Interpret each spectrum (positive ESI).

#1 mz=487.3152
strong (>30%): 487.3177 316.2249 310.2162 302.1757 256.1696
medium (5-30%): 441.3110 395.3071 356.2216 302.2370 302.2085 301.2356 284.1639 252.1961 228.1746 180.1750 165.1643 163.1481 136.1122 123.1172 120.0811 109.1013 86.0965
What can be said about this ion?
Composition C28H43N2O5+; not identified further. tR 255 s.
Assigned peaks: 487.3177: C28H43N2O5+ (precursor) | 441.3110: C27H41N2O3+ loss of CH2O2 | 395.3071: C26H39N2O+ loss of C2H4O4 | 356.2216: C22H30NO3+ | 310.2162: C21H28NO+ | 302.2370: C19H30N2O+• | 302.1757: C18H24NO3+ | 284.1639: C18H22NO2+ | 256.1696: C17H22NO+ | 252.1961: C15H26NO2+ | 228.1746: C16H22N+ | 180.1750: C12H22N+ | 165.1643: C12H21+ | 163.1481: C12H19+ | 136.1122: C9H14N+ | 123.1172: C9H15+ | 120.0811: C8H10N+ | 109.1013: C8H13+ | 86.0965: C5H12N+

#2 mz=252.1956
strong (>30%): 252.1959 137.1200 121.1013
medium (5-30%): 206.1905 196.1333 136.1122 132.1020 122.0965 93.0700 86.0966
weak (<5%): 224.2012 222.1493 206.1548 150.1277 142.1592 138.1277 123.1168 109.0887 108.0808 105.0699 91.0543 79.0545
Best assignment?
Composition C15H26NO2+; not identified further. Likely class: Carboxylic acids and derivatives. tR 256 s.
Assigned peaks: 252.1959: C15H26NO2+ (precursor) | 206.1905: C14H24N+ loss of CH2O2 | 196.1333: C11H18NO2+ loss of C4H8 | 142.1592: C9H20N+ | 136.1122: C9H14N+ | 132.1020: C6H14NO2+ | 122.0965: C8H12N+ | 121.1013: C9H13+ | 108.0808: C7H10N+ | 93.0700: C7H9+ | 86.0966: C5H12N+

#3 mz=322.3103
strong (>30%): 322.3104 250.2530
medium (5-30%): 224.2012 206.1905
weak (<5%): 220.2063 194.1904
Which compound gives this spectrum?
Ion C21H40NO+, likely [M+H]+ of C21H39NO; structure open. tR 258 s.
Candidates for C21H39NO [M+H]+, with the chance of each: CCCCC1CCCC1CCCCCCCC1=NC(C)(C)CO1, p=7% | 2-[(Z)-hexadec-9-enyl]-4,4-dimethyl-5H-1,3-oxazole, CCCCCCC=CCCCCCCCCC1=NC(C)(C)CO1, p=4% | 2-[(Z)-hexadec-8-enyl]-4,4-dimethyl-5H-1,3-oxazole, CCCCCCCC=CCCCCCCCC1=NC(C)(C)CO1, p=4% | something else, p=85%
Assigned peaks: 322.3104: C21H40NO+ (precursor) | 250.2530: C17H32N+ loss of C4H8O | 224.2012: C14H26NO+ loss of C7H14 | 206.1905: C14H24N+

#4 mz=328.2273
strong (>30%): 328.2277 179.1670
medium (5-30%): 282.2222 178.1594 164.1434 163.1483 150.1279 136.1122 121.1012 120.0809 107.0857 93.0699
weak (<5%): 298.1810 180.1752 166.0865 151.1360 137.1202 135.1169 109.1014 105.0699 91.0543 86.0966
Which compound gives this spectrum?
Composition C21H30NO2+; not identified further. Likely class: Carboxylic acids and derivatives. tR 260 s.
Assigned peaks: 328.2277: C21H30NO2+ (precursor) | 298.1810: C19H24NO2+ loss of C2H6 | 282.2222: C20H28N+ loss of CH2O2 | 180.1752: C12H22N+ | 178.1594: C12H20N+ | 166.0865: C9H12NO2+ | 164.1434: C11H18N+ | 163.1483: C12H19+ | 150.1279: C10H16N+ | 136.1122: C9H14N+ | 135.1169: C10H15+ | 121.1012: C9H13+ | 120.0809: C8H10N+ | 109.1014: C8H13+ | 107.0857: C8H11+ | 105.0699: C8H9+ | 93.0699: C7H9+ | 91.0543: C7H7+ | 86.0966: C5H12N+

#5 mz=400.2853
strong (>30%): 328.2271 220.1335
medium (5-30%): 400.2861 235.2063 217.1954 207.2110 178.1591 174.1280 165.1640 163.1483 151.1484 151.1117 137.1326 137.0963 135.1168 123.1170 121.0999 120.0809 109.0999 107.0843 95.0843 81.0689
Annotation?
Composition C25H38NO3+; not identified further. tR 261 s.
Assigned peaks: 400.2861: C25H38NO3+ (precursor) | 328.2271: C21H30NO2+ loss of C4H8O | 235.2063: C16H27O+ | 220.1335: C13H18NO2+ | 217.1954: C16H25+ | 207.2110: C15H27+ | 178.1591: C12H20N+ | 174.1280: C12H16N+ | 165.1640: C12H21+ | 163.1483: C12H19+ | 151.1484: C11H19+ | 151.1117: C10H15O+ | 137.1326: C10H17+ | 137.0963: C9H13O+ | 135.1168: C10H15+ | 123.1170: C9H15+ | 120.0809: C8H10N+

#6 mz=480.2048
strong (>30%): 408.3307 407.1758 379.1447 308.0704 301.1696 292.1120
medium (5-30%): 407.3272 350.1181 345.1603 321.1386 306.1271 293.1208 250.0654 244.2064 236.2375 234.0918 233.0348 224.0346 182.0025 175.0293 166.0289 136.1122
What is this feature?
Not annotated. tR 263 s.

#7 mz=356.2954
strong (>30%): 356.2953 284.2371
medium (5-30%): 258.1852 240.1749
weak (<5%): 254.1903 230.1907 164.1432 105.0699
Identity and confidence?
Composition C24H38NO+; not identified further. tR 264 s.
Assigned peaks: 356.2953: C24H38NO+ (precursor) | 284.2371: C20H30N+ loss of C4H8O | 258.1852: C17H24NO+ loss of C7H14 | 240.1749: C17H22N+

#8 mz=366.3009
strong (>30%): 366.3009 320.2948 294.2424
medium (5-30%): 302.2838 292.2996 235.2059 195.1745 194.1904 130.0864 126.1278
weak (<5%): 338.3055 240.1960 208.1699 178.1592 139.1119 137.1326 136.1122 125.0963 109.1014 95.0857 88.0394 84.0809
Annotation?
Ion C22H40NO3+, likely [M+H]+ of C22H39NO3; structure open. tR 264 s.
Assigned peaks: 366.3009: C22H40NO3+ (precursor) | 338.3055: C21H40NO2+ loss of CO | 320.2948: C21H38NO+ loss of CH2O2 | 302.2838: C21H36N+ loss of CH2O2 + H2O | 294.2424: C18H32NO2+ loss of C4H8O | 292.2996: C20H38N+ loss of C2H2O3 | 240.1960: C14H26NO2+ | 235.2059: C16H27O+ | 195.1745: C13H23O+ | 194.1904: C13H24N+ | 178.1592: C12H20N+ | 139.1119: C9H15O+ | 137.1326: C10H17+ | 136.1122: C9H14N+ | 130.0864: C6H12NO2+ | 126.1278: C8H16N+ | 125.0963: C8H13O+ | 95.0857: C7H11+ | 88.0394: C3H6NO2+

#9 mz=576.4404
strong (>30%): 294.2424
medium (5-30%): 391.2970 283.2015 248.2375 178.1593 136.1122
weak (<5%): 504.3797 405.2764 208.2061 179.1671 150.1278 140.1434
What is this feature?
No annotation. tR 265 s.

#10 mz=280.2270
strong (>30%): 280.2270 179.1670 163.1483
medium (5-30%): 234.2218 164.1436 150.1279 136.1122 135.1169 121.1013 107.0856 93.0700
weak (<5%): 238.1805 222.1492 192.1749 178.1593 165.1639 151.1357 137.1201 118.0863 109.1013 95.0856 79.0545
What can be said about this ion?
Composition C17H30NO2+; not identified further. Likely class: Carboxylic acids and derivatives. tR 265 s.
Assigned peaks: 280.2270: C17H30NO2+ (precursor) | 238.1805: C14H24NO2+ loss of C3H6 | 234.2218: C16H28N+ loss of CH2O2 | 192.1749: C13H22N+ loss of C4H8O2 | 178.1593: C12H20N+ | 165.1639: C12H21+ | 164.1436: C11H18N+ | 163.1483: C12H19+ | 150.1279: C10H16N+ | 136.1122: C9H14N+ | 135.1169: C10H15+ | 121.1013: C9H13+ | 118.0863: C5H12NO2+ | 107.0856: C8H11+ | 93.0700: C7H9+ | 79.0545: C6H7+

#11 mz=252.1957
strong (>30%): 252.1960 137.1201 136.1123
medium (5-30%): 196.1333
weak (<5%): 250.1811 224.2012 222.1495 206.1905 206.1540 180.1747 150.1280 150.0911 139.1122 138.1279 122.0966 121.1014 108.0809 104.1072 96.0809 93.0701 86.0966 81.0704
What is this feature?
Composition C15H26NO2+; not identified further. Likely class: Carboxylic acids and derivatives. tR 267 s.
Assigned peaks: 252.1960: C15H26NO2+ (precursor) | 224.2012: C14H26NO+ loss of CO | 222.1495: C13H20NO2+ loss of C2H6 | 206.1540: C13H20NO+ loss of C2H6O | 196.1333: C11H18NO2+ loss of C4H8 | 138.1279: C9H16N+ | 136.1123: C9H14N+ | 121.1014: C9H13+ | 108.0809: C7H10N+

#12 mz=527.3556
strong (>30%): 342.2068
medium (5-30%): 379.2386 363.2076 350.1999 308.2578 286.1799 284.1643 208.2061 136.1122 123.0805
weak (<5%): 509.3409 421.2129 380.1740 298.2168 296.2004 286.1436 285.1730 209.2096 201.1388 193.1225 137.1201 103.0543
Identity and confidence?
Unknown. tR 270 s.

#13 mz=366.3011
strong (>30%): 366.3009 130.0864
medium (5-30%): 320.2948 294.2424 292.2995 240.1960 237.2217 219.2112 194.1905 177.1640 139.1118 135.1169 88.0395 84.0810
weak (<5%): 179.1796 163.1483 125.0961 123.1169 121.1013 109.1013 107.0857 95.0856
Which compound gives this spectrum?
Ion C22H40NO3+, likely [M+H]+ of C22H39NO3; structure open. tR 270 s.
Assigned peaks: 366.3009: C22H40NO3+ (precursor) | 320.2948: C21H38NO+ loss of CH2O2 | 294.2424: C18H32NO2+ loss of C4H8O | 292.2995: C20H38N+ loss of C2H2O3 | 240.1960: C14H26NO2+ | 237.2217: C16H29O+ | 219.2112: C16H27+ | 194.1905: C13H24N+ | 179.1796: C13H23+ | 177.1640: C13H21+ | 163.1483: C12H19+ | 139.1118: C9H15O+ | 135.1169: C10H15+ | 130.0864: C6H12NO2+ | 125.0961: C8H13O+ | 123.1169: C9H15+ | 121.1013: C9H13+ | 109.1013: C8H13+ | 107.0857: C8H11+ | 95.0856: C7H11+ | 88.0395: C3H6NO2+ | 84.0810: C5H10N+

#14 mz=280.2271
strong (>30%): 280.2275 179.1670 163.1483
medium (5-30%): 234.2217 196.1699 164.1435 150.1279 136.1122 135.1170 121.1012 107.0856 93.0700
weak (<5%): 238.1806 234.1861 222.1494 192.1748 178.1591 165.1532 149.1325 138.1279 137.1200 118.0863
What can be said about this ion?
Composition C17H30NO2+; not identified further. Likely class: Carboxylic acids and derivatives. tR 271 s.
Assigned peaks: 280.2275: C17H30NO2+ (precursor) | 238.1806: C14H24NO2+ loss of C3H6 | 234.2217: C16H28N+ loss of CH2O2 | 234.1861: C15H24NO+ loss of C2H6O | 222.1494: C13H20NO2+ loss of C4H10 | 196.1699: C12H22NO+ loss of C5H8O | 192.1748: C13H22N+ loss of C4H8O2 | 178.1591: C12H20N+ | 164.1435: C11H18N+ | 163.1483: C12H19+ | 150.1279: C10H16N+ | 149.1325: C11H17+ | 138.1279: C9H16N+ | 136.1122: C9H14N+ | 135.1170: C10H15+ | 121.1012: C9H13+ | 118.0863: C5H12NO2+ | 107.0856: C8H11+ | 93.0700: C7H9+

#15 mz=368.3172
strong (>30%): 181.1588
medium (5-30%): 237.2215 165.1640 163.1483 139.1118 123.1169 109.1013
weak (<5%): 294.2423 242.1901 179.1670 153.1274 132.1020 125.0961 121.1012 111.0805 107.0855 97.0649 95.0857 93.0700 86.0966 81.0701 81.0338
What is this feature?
Composition C22H42NO3+; not identified further. tR 274 s.
Assigned peaks: 294.2423: C18H32NO2+ loss of C4H10O | 237.2215: C16H29O+ | 181.1588: C12H21O+ | 165.1640: C12H21+ | 163.1483: C12H19+ | 139.1118: C9H15O+ | 123.1169: C9H15+ | 121.1012: C9H13+ | 109.1013: C8H13+ | 95.0857: C7H11+ | 81.0701: C6H9+

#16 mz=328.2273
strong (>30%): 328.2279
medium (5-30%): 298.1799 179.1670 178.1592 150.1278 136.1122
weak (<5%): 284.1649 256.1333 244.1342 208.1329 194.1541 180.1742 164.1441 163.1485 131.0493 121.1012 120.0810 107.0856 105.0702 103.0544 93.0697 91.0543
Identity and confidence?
Composition C21H30NO2+; not identified further. Likely class: Carboxylic acids and derivatives. tR 275 s.
Assigned peaks: 328.2279: C21H30NO2+ (precursor) | 298.1799: C19H24NO2+ loss of C2H6 | 284.1649: C18H22NO2+ loss of C3H8 | 256.1333: C16H18NO2+ loss of C5H12 | 244.1342: C15H18NO2+ loss of C6H12 | 208.1329: C12H18NO2+ | 194.1541: C12H20NO+ | 180.1742: C12H22N+ | 178.1592: C12H20N+ | 164.1441: C11H18N+ | 163.1485: C12H19+ | 150.1278: C10H16N+ | 136.1122: C9H14N+ | 131.0493: C9H7O+ | 121.1012: C9H13+ | 120.0810: C8H10N+ | 107.0856: C8H11+ | 105.0702: C8H9+ | 103.0544: C8H7+ | 93.0697: C7H9+ | 91.0543: C7H7+

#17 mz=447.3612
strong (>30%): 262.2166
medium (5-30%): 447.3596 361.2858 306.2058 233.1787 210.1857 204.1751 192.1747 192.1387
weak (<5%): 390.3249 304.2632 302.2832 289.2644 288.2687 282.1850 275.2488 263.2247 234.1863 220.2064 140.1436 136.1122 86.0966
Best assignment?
No annotation. tR 275 s.

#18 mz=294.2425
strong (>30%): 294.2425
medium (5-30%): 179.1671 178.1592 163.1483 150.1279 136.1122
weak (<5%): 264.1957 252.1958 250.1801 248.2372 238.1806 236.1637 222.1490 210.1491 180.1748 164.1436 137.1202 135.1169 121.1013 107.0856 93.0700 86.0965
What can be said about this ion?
Composition C18H32NO2+; not identified further. tR 276 s.
Assigned peaks: 294.2425: C18H32NO2+ (precursor) | 264.1957: C16H26NO2+ loss of C2H6 | 252.1958: C15H26NO2+ loss of C3H6 | 250.1801: C15H24NO2+ loss of C3H8 | 248.2372: C17H30N+ loss of CH2O2 | 238.1806: C14H24NO2+ loss of C4H8 | 236.1637: C14H22NO2+ loss of C4H10 | 222.1490: C13H20NO2+ loss of C5H12 | 210.1491: C12H20NO2+ loss of C6H12 | 180.1748: C12H22N+ | 178.1592: C12H20N+ | 164.1436: C11H18N+ | 163.1483: C12H19+ | 150.1279: C10H16N+ | 136.1122: C9H14N+ | 135.1169: C10H15+ | 121.1013: C9H13+ | 107.0856: C8H11+ | 93.0700: C7H9+ | 86.0965: C5H12N+

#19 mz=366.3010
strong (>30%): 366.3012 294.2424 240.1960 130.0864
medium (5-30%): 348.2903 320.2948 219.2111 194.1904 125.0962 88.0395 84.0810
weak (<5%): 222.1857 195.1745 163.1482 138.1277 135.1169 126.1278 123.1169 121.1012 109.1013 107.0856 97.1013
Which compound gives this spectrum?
Ion C22H40NO3+, likely [M+H]+ of C22H39NO3; structure open. tR 276 s.
Assigned peaks: 366.3012: C22H40NO3+ (precursor) | 348.2903: C22H38NO2+ loss of H2O | 320.2948: C21H38NO+ loss of CH2O2 | 294.2424: C18H32NO2+ loss of C4H8O | 240.1960: C14H26NO2+ | 219.2111: C16H27+ | 194.1904: C13H24N+ | 130.0864: C6H12NO2+ | 125.0962: C8H13O+ | 121.1012: C9H13+ | 97.1013: C7H13+ | 88.0395: C3H6NO2+ | 84.0810: C5H10N+

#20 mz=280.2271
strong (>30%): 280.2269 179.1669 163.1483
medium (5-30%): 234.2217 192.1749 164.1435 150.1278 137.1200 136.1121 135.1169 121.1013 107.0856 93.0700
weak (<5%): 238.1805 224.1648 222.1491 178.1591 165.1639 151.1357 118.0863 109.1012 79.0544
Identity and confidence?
Composition C17H30NO2+; not identified further. Likely class: Carboxylic acids and derivatives. tR 277 s.
Assigned peaks: 280.2269: C17H30NO2+ (precursor) | 238.1805: C14H24NO2+ loss of C3H6 | 234.2217: C16H28N+ loss of CH2O2 | 192.1749: C13H22N+ loss of C4H8O2 | 178.1591: C12H20N+ | 165.1639: C12H21+ | 164.1435: C11H18N+ | 163.1483: C12H19+ | 150.1278: C10H16N+ | 136.1121: C9H14N+ | 135.1169: C10H15+ | 121.1013: C9H13+ | 118.0863: C5H12NO2+ | 107.0856: C8H11+ | 93.0700: C7H9+ | 79.0544: C6H7+

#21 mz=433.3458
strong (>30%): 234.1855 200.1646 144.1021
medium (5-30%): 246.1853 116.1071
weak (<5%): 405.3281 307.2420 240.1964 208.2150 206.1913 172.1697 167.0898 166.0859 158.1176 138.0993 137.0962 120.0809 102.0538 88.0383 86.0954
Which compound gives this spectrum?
No annotation. tR 280 s.

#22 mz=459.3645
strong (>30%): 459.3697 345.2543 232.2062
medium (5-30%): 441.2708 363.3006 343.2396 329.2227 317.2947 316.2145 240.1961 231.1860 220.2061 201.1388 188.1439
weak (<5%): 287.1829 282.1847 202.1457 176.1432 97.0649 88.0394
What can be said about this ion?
Not annotated. tR 280 s.

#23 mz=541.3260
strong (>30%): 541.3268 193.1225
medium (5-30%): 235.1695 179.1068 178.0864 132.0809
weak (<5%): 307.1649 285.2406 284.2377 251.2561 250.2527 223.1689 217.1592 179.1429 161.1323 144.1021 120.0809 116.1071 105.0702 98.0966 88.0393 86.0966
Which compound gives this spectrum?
Not annotated. tR 281 s.

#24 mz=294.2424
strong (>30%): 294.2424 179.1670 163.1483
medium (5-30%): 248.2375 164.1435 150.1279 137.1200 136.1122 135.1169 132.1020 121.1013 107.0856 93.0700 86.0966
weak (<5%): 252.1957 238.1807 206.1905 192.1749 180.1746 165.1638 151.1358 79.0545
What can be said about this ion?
Composition C18H32NO2+; not identified further. Likely class: Carboxylic acids and derivatives. tR 281 s.
Assigned peaks: 294.2424: C18H32NO2+ (precursor) | 248.2375: C17H30N+ loss of CH2O2 | 206.1905: C14H24N+ loss of C4H8O2 | 192.1749: C13H22N+ | 165.1638: C12H21+ | 164.1435: C11H18N+ | 163.1483: C12H19+ | 150.1279: C10H16N+ | 136.1122: C9H14N+ | 135.1169: C10H15+ | 132.1020: C6H14NO2+ | 121.1013: C9H13+ | 107.0856: C8H11+ | 93.0700: C7H9+ | 86.0966: C5H12N+ | 79.0545: C6H7+

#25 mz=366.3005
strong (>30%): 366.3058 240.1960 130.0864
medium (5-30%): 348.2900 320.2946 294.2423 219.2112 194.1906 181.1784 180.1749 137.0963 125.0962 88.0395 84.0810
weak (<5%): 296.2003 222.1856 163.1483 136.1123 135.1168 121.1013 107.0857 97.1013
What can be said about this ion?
Ion C22H40NO3+, likely [M+H]+ of C22H39NO3; structure open. tR 282 s.
Assigned peaks: 348.2900: C22H38NO2+ loss of H2O | 320.2946: C21H38NO+ loss of CH2O2 | 294.2423: C18H32NO2+ loss of C4H8O | 240.1960: C14H26NO2+ | 222.1856: C14H24NO+ | 219.2112: C16H27+ | 194.1906: C13H24N+ | 180.1749: C12H22N+ | 163.1483: C12H19+ | 137.0963: C9H13O+ | 136.1123: C9H14N+ | 135.1168: C10H15+ | 130.0864: C6H12NO2+ | 125.0962: C8H13O+ | 88.0395: C3H6NO2+ | 84.0810: C5H10N+

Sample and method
Species: Amycolatopsis
MS platform: Q-Exactive
Study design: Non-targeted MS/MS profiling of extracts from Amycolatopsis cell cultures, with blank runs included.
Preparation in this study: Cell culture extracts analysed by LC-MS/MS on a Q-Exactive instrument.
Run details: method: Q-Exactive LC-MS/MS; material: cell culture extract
Project: Amycolatopsis Extracts
